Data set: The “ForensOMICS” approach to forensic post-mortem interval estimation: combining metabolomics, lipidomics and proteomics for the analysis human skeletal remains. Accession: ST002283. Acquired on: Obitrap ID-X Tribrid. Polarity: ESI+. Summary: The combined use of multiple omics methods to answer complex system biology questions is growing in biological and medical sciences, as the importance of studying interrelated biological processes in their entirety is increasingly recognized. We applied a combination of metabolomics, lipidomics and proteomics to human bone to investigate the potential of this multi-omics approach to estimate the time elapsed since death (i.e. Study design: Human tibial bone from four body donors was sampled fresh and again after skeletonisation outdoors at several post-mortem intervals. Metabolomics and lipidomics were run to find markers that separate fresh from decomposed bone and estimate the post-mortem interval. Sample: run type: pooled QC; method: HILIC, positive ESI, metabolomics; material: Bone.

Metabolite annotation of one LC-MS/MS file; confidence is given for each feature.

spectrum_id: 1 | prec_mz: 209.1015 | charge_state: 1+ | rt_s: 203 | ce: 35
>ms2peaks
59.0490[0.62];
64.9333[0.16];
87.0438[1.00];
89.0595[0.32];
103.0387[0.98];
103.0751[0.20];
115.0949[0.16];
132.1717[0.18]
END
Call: Ion formula C8H17O6+; adduct and structure open.
Peak formulas, by exact mass: 103.0751 C5H11O2+ (loss of C3H6O4); 103.0387 C4H7O3+ (loss of C4H10O3); 89.0595 C4H9O2+ (loss of C4H8O4); 87.0438 C4H7O2+ (loss of C4H10O4); 59.0490 C3H7O+ (loss of C5H10O5)

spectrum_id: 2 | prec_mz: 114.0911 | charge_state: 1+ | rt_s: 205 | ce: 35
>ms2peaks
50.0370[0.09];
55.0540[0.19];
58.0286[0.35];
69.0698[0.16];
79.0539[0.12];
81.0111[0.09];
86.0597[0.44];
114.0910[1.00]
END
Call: Ion formula C6H12NO+; adduct and structure open.
Peak formulas, by exact mass: 114.0910 precursor; 86.0597 C4H8NO+ (loss of C2H4); 79.0539 C6H7+ (loss of H2O + NH3); 69.0698 C5H9+ (loss of CH3NO); 58.0286 C2H4NO+ (loss of C4H8); 55.0540 C4H7+ (loss of C2H5NO)

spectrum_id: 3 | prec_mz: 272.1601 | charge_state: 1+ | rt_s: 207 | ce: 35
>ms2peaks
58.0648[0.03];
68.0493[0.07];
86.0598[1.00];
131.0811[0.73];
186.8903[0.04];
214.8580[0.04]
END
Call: C12H22N3O4+; most likely C12H21N3O4 as [M+H]+. No structure assigned. Class: Carboxylic acids and derivatives.
Peak formulas, by exact mass: 131.0811 C5H11N2O2+ (loss of C7H11NO2); 86.0598 C4H8NO+ (loss of C8H14N2O3); 68.0493 C4H6N+

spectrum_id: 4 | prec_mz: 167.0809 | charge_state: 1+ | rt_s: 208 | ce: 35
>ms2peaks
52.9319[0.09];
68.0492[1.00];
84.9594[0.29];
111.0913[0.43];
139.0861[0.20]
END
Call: Ion formula C8H11N2O2+; adduct and structure open.
Peak formulas, by exact mass: 139.0861 C7H11N2O+ (loss of CO); 111.0913 C6H11N2+ (loss of C2O2); 68.0492 C4H6N+ (loss of C4H5NO2)

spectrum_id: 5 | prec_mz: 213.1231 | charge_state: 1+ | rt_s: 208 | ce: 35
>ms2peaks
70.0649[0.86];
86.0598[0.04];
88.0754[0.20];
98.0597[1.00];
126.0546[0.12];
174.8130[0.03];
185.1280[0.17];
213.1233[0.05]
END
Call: C10H17N2O3+; most likely C10H16N2O3 as [M+H]+. No structure assigned. Class: Carboxylic acids and derivatives.
Possible structures for C10H16N2O3 [M+H]+ (probability): 2-(morpholine-4-carbonyl)pyrrolidine-1-carbaldehyde, O=CN1CCCC1C(=O)N1CCOCC1: 0.31; something else: 0.69
Peak formulas, by exact mass: 213.1233 precursor; 185.1280 C9H17N2O2+ (loss of CO); 126.0546 C6H8NO2+ (loss of C4H9NO); 98.0597 C5H8NO+ (loss of C5H9NO2); 88.0754 C4H10NO+ (loss of C6H7NO2); 70.0649 C4H8N+ (loss of C6H9NO3)

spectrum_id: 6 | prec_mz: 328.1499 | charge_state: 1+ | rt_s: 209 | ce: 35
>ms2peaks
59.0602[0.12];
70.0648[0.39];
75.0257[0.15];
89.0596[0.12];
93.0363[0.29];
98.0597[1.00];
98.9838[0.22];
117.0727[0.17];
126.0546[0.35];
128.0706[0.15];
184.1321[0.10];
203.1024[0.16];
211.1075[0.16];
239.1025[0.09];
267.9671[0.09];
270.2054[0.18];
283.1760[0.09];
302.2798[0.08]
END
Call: C14H22N3O6+; most likely C14H21N3O6 as [M+H]+. No structure assigned.
Possible structures for C14H21N3O6 [M+H]+ (probability): CC(NC(=O)C1CC(O)CN1C(=O)C1CCCN1C=O)C(=O)O (in silico): 0.22; something else: 0.78
Peak formulas, by exact mass: 239.1025 C11H15N2O4+ (loss of C3H7NO2); 211.1075 C10H15N2O3+ (loss of C4H7NO3); 203.1024 C8H15N2O4+ (loss of C6H7NO2); 184.1321 C10H18NO2+ (loss of C4H4N2O4); 128.0706 C6H10NO2+; 126.0546 C6H8NO2+; 98.0597 C5H8NO+; 89.0596 C4H9O2+; 70.0648 C4H8N+; 59.0602 C2H7N2+

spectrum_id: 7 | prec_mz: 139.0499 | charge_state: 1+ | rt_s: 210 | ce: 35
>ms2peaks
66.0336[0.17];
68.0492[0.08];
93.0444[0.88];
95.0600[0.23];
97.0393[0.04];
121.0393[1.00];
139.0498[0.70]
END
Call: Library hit: Urocanic acid; C6H6N2O2; [M+H]+; O=C(O)C=Cc1cnc[nH]1. (Organoheterocyclic compounds / Azoles).
Peak formulas, by exact mass: 139.0498 precursor; 121.0393 C6H5N2O+ (loss of H2O); 97.0393 C4H5N2O+ (loss of C2H2O); 95.0600 C5H7N2+ (loss of CO2); 93.0444 C5H5N2+ (loss of CH2O2); 68.0492 C4H6N+ (loss of C2HNO2); 66.0336 C4H4N+ (loss of C2H3NO2)

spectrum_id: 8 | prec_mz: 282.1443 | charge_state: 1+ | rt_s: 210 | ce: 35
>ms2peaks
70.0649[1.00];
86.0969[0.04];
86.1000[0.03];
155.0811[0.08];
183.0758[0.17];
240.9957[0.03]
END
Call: Ion formula probably C13H20N3O4+.
Peak formulas, by exact mass: 183.0758 C8H11N2O3+ (loss of C5H9NO); 155.0811 C7H11N2O2+ (loss of C6H9NO2); 70.0649 C4H8N+
